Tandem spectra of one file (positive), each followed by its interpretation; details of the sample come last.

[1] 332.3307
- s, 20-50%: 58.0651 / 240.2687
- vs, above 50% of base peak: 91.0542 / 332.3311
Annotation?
[M]+ of C23H42N: Benzyl-dimethyl-tetradecylammonium, CCCCCCCCCCCCCC[N+](C)(C)Cc1ccccc1, or an isomer much like it. Likely class: Benzene and substituted derivatives. RT = 11.4 min Collision energy 50.
Peak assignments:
  m/z 332.3311 C23H42N+ precursor
  m/z 240.2687 C16H34N+ (C7H8 lost)
  m/z 91.0542 C7H7+
  m/z 58.0651 C3H8N+
Chance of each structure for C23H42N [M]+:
  Benzyl-dimethyl-tetradecylammonium, CCCCCCCCCCCCCC[N+](C)(C)Cc1ccccc1: 97%
  something else: 3%

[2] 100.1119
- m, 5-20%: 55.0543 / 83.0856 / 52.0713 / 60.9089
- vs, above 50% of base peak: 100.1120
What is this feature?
Composition C6H14N+; not identified further. RT = 11.5 min Collision energy 50.
Peak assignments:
  m/z 100.1120 C6H14N+ precursor
  m/z 83.0856 C6H11+ (NH3 lost)
  m/z 55.0543 C4H7+ (C2H7N lost)

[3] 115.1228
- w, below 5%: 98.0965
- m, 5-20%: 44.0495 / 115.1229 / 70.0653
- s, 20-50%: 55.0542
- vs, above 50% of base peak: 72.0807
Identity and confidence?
C6H15N2+; most likely C6H14N2 as [M+H]+. No structure assigned. RT = 11.4 min Collision energy 50.
Peak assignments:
  m/z 115.1229 C6H15N2+ precursor
  m/z 72.0807 C4H10N+ (C2H5N lost)
  m/z 70.0653 C4H8N+ (C2H7N lost)
  m/z 55.0542 C4H7+ (C2H8N2 lost)
  m/z 44.0495 C2H6N+ (C4H9N lost)
Chance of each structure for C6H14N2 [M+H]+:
  2,4,5-trimethylimidazolidine, CC1NC(C)C(C)N1: 5%
  2-methyl-1,3-diazepane, CC1NCCCCN1: 4%
  N'-ethenylbutane-1,4-diamine, C=CNCCCCN: 4%
  2-(aziridin-1-yl)-2-methylpropan-1-amine, CC(C)(CN)N1CC1: 3%
  something else: 84%

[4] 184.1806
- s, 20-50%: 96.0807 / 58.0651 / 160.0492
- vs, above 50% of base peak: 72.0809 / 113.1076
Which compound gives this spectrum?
C10H22N3+; most likely C10H21N3 as [M+H]+. No structure assigned. RT = 11.5 min Collision energy 50.
Peak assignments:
  m/z 113.1076 C6H13N2+ (C4H9N lost)
  m/z 96.0807 C6H10N+ (C4H12N2 lost)
  m/z 72.0809 C4H10N+
  m/z 58.0651 C3H8N+

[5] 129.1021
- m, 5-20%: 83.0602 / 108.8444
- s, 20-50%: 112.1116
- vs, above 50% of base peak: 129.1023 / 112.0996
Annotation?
Composition C6H13N2O+; not identified further. RT = 11.5 min Collision energy 50.
Peak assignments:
  m/z 129.1023 C6H13N2O+ precursor
  m/z 83.0602 C4H7N2+ (C2H6O lost)
Chance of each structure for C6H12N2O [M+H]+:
  1-oxido-4-aza-1-azoniabicyclo[2.2.2]octane, [O-][N+]12CCN(CC1)CC2: 22%
  6-hydroxy-1,6-diazabicyclo[3.2.1]octane, ON1CN2CCCC1C2: 4%
  something else: 74%

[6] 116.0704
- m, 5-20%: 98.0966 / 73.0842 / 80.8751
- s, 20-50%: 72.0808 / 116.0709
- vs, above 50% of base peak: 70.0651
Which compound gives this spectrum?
C5H9NO2, seen as [M+H]+; assigned to Proline, O=C(O)C1CCCN1. RT = 11.6 min Collision energy 50.
Peak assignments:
  m/z 116.0709 C5H10NO2+ precursor
  m/z 72.0808 C4H10N+ (CO2 lost)
  m/z 70.0651 C4H8N+ pyrrolinium (proline/pyrrolidine immonium)
Chance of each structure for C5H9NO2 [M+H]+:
  Proline, O=C(O)C1CCCN1: 94%
  something else: 6%

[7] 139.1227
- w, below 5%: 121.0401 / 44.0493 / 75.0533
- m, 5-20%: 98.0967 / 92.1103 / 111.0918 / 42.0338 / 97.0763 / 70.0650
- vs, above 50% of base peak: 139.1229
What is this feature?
Composition C8H15N2+; not identified further. RT = 11.4 min Collision energy 50.
Peak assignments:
  m/z 139.1229 C8H15N2+ precursor
  m/z 111.0918 C6H11N2+ (C2H4 lost)
  m/z 98.0967 C6H12N+ (C2H3N lost)
  m/z 97.0763 C5H9N2+ (C3H6 lost)
  m/z 70.0650 C4H8N+ (C4H7N lost)
  m/z 44.0493 C2H6N+ (C6H9N lost)
  m/z 42.0338 C2H4N+ (C6H11N lost)

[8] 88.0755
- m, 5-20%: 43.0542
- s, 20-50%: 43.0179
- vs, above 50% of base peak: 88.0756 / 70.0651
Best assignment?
C4H10NO+; most likely C4H9NO as [M+H]+. No structure assigned. RT = 11.6 min Collision energy 50.
Peak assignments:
  m/z 88.0756 C4H10NO+ precursor
  m/z 70.0651 C4H8N+ (H2O lost)
  m/z 43.0542 C3H7+ (CH3NO lost)
  m/z 43.0179 C2H3O+ (C2H7N lost)

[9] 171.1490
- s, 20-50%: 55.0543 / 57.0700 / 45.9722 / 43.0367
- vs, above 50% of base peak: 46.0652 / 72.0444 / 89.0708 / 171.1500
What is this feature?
C9H19N2O+; most likely C9H18N2O as [M+H]+. No structure assigned. Likely class: Organic carbonic acids and derivatives. RT = 11.5 min Collision energy 50.
Peak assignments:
  m/z 171.1500 C9H19N2O+ precursor
  m/z 89.0708 C3H9N2O+ (C6H10 lost)
  m/z 72.0444 C3H6NO+ (C6H13N lost)
  m/z 57.0700 C4H9+
  m/z 55.0543 C4H7+
  m/z 46.0652 C2H8N+
Chance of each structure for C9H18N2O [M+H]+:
  3-Cyclohexyl-1,1-dimethylurea, CN(C)C(=O)NC1CCCCC1: 30%
  something else: 70%

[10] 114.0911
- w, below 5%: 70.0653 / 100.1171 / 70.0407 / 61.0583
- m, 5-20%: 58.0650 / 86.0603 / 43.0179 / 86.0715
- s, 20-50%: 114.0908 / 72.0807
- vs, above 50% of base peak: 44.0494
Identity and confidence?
Composition C6H12NO+; not identified further. RT = 11.5 min Collision energy 50.
Peak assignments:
  m/z 114.0908 C6H12NO+ precursor
  m/z 86.0603 C4H8NO+ (C2H4 lost)
  m/z 72.0807 C4H10N+ (C2H2O lost)
  m/z 70.0653 C4H8N+ (C2H4O lost)
  m/z 58.0650 C3H8N+ (C3H4O lost)
  m/z 44.0494 C2H6N+ (C4H6O lost)
  m/z 43.0179 C2H3O+ (C4H9N lost)

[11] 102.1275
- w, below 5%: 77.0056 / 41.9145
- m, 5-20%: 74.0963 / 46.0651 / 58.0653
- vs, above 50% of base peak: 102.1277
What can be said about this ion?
Composition C6H16N+; not identified further. Likely class: Organonitrogen compounds. RT = 11.4 min Collision energy 50.
Peak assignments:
  m/z 102.1277 C6H16N+ precursor
  m/z 74.0963 C4H12N+ (C2H4 lost)
  m/z 58.0653 C3H8N+ (C3H8 lost)
  m/z 46.0651 C2H8N+ (C4H8 lost)

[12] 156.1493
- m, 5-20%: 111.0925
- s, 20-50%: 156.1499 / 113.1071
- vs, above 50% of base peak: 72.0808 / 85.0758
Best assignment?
C8H18N3+; most likely C8H17N3 as [M+H]+. No structure assigned. RT = 11.5 min Collision energy 50.
Peak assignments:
  m/z 156.1499 C8H18N3+ precursor
  m/z 113.1071 C6H13N2+ (C2H5N lost)
  m/z 111.0925 C6H11N2+ (C2H7N lost)
  m/z 85.0758 C4H9N2+ (C4H9N lost)
  m/z 72.0808 C4H10N+ (C4H8N2 lost)

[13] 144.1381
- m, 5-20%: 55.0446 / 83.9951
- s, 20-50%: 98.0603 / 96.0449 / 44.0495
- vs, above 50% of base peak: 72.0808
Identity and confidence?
Composition C8H18NO+; not identified further. RT = 11.5 min Collision energy 50.
Peak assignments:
  m/z 72.0808 C4H10N+ (C4H8O lost)
  m/z 44.0495 C2H6N+

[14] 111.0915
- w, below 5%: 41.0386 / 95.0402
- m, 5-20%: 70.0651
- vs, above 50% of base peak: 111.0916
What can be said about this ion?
Composition C6H11N2+; not identified further. RT = 11.5 min Collision energy 50.
Peak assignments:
  m/z 111.0916 C6H11N2+ precursor
  m/z 70.0651 C4H8N+ (C2H3N lost)
  m/z 41.0386 C3H5+ (C3H6N2 lost)

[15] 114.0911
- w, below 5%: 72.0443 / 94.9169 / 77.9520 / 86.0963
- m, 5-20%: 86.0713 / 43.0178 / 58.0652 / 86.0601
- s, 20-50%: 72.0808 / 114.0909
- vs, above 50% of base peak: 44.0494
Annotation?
Composition C6H12NO+; not identified further. RT = 11.5 min Collision energy 50.
Peak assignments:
  m/z 114.0909 C6H12NO+ precursor
  m/z 86.0601 C4H8NO+ (C2H4 lost)
  m/z 72.0808 C4H10N+ (C2H2O lost)
  m/z 72.0443 C3H6NO+ (C3H6 lost)
  m/z 58.0652 C3H8N+ (C3H4O lost)
  m/z 44.0494 C2H6N+ (C4H6O lost)
  m/z 43.0178 C2H3O+ (C4H9N lost)

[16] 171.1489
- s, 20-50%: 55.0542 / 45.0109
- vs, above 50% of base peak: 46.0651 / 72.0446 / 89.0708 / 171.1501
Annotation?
C9H19N2O+; most likely C9H18N2O as [M+H]+. No structure assigned. Likely class: Organic carbonic acids and derivatives. RT = 11.4 min Collision energy 50.
Peak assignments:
  m/z 171.1501 C9H19N2O+ precursor
  m/z 89.0708 C3H9N2O+ (C6H10 lost)
  m/z 72.0446 C3H6NO+ (C6H13N lost)
  m/z 55.0542 C4H7+
  m/z 46.0651 C2H8N+
Chance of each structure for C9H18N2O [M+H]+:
  3-Cyclohexyl-1,1-dimethylurea, CN(C)C(=O)NC1CCCCC1: 31%
  something else: 69%

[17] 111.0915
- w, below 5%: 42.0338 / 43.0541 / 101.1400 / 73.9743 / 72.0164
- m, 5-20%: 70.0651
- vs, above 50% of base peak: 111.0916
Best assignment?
Composition C6H11N2+; not identified further. RT = 11.4 min Collision energy 50.
Peak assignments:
  m/z 111.0916 C6H11N2+ precursor
  m/z 70.0651 C4H8N+ (C2H3N lost)
  m/z 43.0541 C3H7+ (C3H4N2 lost)
  m/z 42.0338 C2H4N+ (C4H7N lost)

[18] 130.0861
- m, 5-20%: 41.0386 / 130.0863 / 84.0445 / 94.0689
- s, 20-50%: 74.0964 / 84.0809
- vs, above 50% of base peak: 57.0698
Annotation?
C6H12NO2+; most likely C6H11NO2 as [M+H]+. No structure assigned. RT = 11.4 min Collision energy 50.
Peak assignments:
  m/z 130.0863 C6H12NO2+ precursor
  m/z 84.0809 C5H10N+ (CH2O2 lost)
  m/z 84.0445 C4H6NO+ (C2H6O lost)
  m/z 74.0964 C4H12N+ (C2O2 lost)
  m/z 57.0698 C4H9+ (C2H3NO2 lost)
  m/z 41.0386 C3H5+ (C3H7NO2 lost)
Chance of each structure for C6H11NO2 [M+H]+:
  Pipecolic acid, O=C(O)C1CCCCN1: 21%
  2-imino-4-methylpentanoic acid, CC(C)CC(=N)C(=O)O: 3%
  something else: 76%

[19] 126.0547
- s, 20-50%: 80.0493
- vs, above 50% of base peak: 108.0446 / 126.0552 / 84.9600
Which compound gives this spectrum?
C6H8NO2+; most likely C6H7NO2 as [M+H]+. No structure assigned. RT = 11.5 min Collision energy 50.
Peak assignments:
  m/z 126.0552 C6H8NO2+ precursor
  m/z 108.0446 C6H6NO+ (H2O lost)
  m/z 80.0493 C5H6N+ (CH2O2 lost)

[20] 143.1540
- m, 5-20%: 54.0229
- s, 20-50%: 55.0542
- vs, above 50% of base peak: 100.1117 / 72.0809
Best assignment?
Composition C8H19N2+; not identified further. RT = 11.5 min Collision energy 50.
Peak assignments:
  m/z 100.1117 C6H14N+ (C2H5N lost)
  m/z 72.0809 C4H10N+ (C4H9N lost)
  m/z 55.0542 C4H7+ (C4H12N2 lost)

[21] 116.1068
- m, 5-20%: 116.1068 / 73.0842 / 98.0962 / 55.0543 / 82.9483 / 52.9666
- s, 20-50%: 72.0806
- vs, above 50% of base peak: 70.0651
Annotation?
Composition C6H14NO+; not identified further. RT = 11.5 min Collision energy 50.
Peak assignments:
  m/z 116.1068 C6H14NO+ precursor
  m/z 98.0962 C6H12N+ (H2O lost)
  m/z 72.0806 C4H10N+ (C2H4O lost)
  m/z 70.0651 C4H8N+ (C2H6O lost)
  m/z 55.0543 C4H7+ (C2H7NO lost)

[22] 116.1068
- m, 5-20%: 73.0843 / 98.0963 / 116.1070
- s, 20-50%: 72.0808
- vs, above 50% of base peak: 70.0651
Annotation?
Composition C6H14NO+; not identified further. RT = 11.4 min Collision energy 50.
Peak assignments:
  m/z 116.1070 C6H14NO+ precursor
  m/z 98.0963 C6H12N+ (H2O lost)
  m/z 72.0808 C4H10N+ (C2H4O lost)
  m/z 70.0651 C4H8N+ (C2H6O lost)

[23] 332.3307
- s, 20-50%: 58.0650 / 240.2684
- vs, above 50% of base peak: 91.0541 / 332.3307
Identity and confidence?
Composition C23H42N+; not identified further. RT = 11.5 min Collision energy 50.
Peak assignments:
  m/z 332.3307 C23H42N+ precursor
  m/z 240.2684 C16H34N+ (C7H8 lost)
  m/z 91.0541 C7H7+
  m/z 58.0650 C3H8N+

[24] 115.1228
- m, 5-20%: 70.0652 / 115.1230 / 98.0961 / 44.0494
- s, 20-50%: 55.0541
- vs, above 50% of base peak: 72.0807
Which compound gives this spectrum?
C6H15N2+; most likely C6H14N2 as [M+H]+. No structure assigned. RT = 11.5 min Collision energy 50.
Peak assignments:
  m/z 115.1230 C6H15N2+ precursor
  m/z 98.0961 C6H12N+ (NH3 lost)
  m/z 72.0807 C4H10N+ (C2H5N lost)
  m/z 70.0652 C4H8N+ (C2H7N lost)
  m/z 55.0541 C4H7+ (C2H8N2 lost)
  m/z 44.0494 C2H6N+ (C4H9N lost)
Chance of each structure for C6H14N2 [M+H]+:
  2,4,5-trimethylimidazolidine, CC1NC(C)C(C)N1: 5%
  2-methyl-1,3-diazepane, CC1NCCCCN1: 4%
  N'-ethenylbutane-1,4-diamine, C=CNCCCCN: 4%
  2-(aziridin-1-yl)-2-methylpropan-1-amine, CC(C)(CN)N1CC1: 3%
  something else: 84%

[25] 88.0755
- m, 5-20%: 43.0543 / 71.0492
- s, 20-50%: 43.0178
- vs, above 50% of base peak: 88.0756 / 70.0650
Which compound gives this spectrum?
C4H10NO+; most likely C4H9NO as [M+H]+. No structure assigned. RT = 11.5 min Collision energy 50.
Peak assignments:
  m/z 88.0756 C4H10NO+ precursor
  m/z 71.0492 C4H7O+ (NH3 lost)
  m/z 70.0650 C4H8N+ (H2O lost)
  m/z 43.0543 C3H7+ (CH3NO lost)
  m/z 43.0178 C2H3O+ (C2H7N lost)
Chance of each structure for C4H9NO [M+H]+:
  3-aminobutan-2-one, CC(=O)C(C)N: 19%
  something else: 81%

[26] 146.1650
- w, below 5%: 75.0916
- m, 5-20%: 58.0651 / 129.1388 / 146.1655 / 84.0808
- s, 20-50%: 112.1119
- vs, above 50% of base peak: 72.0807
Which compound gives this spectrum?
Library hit: spermidine; C7H19N3; [M+H]+; NCCCCNCCCN. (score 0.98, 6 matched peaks). RT = 11.5 min Collision energy 50.
Peak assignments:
  m/z 146.1655 C7H20N3+ precursor
  m/z 129.1388 C7H17N2+ (NH3 lost)
  m/z 75.0916 C3H11N2+ (C4H9N lost)
  m/z 72.0807 C4H10N+ (*CCCCN)
  m/z 58.0651 C3H8N+ (C4H12N2 lost)

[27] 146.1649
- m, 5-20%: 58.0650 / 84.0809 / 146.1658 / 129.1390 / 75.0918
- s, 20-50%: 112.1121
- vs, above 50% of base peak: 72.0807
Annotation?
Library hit: spermidine; C7H19N3; [M+H]+; NCCCCNCCCN. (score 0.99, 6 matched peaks). RT = 11.6 min Collision energy 50.
Peak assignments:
  m/z 146.1658 C7H20N3+ precursor
  m/z 129.1390 C7H17N2+ (NH3 lost)
  m/z 75.0918 C3H11N2+ (C4H9N lost)
  m/z 72.0807 C4H10N+ (*CCCCN)
  m/z 58.0650 C3H8N+ (C4H12N2 lost)

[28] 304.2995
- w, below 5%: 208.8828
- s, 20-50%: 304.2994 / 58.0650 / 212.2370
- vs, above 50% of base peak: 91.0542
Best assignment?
[M]+ of C21H38N: Benzododecinium, CCCCCCCCCCCC[N+](C)(C)Cc1ccccc1, or an isomer much like it. RT = 11.5 min Collision energy 50.
Peak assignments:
  m/z 304.2994 C21H38N+ precursor
  m/z 212.2370 C14H30N+ (C7H8 lost)
  m/z 91.0542 C7H7+
  m/z 58.0650 C3H8N+
Chance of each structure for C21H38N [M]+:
  Benzododecinium, CCCCCCCCCCCC[N+](C)(C)Cc1ccccc1: 97%
  something else: 3%

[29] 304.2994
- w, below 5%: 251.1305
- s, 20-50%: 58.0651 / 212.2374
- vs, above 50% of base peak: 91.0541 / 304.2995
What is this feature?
[M]+ of C21H38N: Benzododecinium, CCCCCCCCCCCC[N+](C)(C)Cc1ccccc1, or an isomer much like it. Likely class: Benzene and substituted derivatives. RT = 11.6 min Collision energy 50.
Peak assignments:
  m/z 304.2995 C21H38N+ precursor
  m/z 212.2374 C14H30N+ (C7H8 lost)
  m/z 91.0541 C7H7+
  m/z 58.0651 C3H8N+
Chance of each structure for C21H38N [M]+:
  Benzododecinium, CCCCCCCCCCCC[N+](C)(C)Cc1ccccc1: 97%
  something else: 3%

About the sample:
MS platform: Thermo Orbitrap Exploris 240
Run type: pooled QC
Run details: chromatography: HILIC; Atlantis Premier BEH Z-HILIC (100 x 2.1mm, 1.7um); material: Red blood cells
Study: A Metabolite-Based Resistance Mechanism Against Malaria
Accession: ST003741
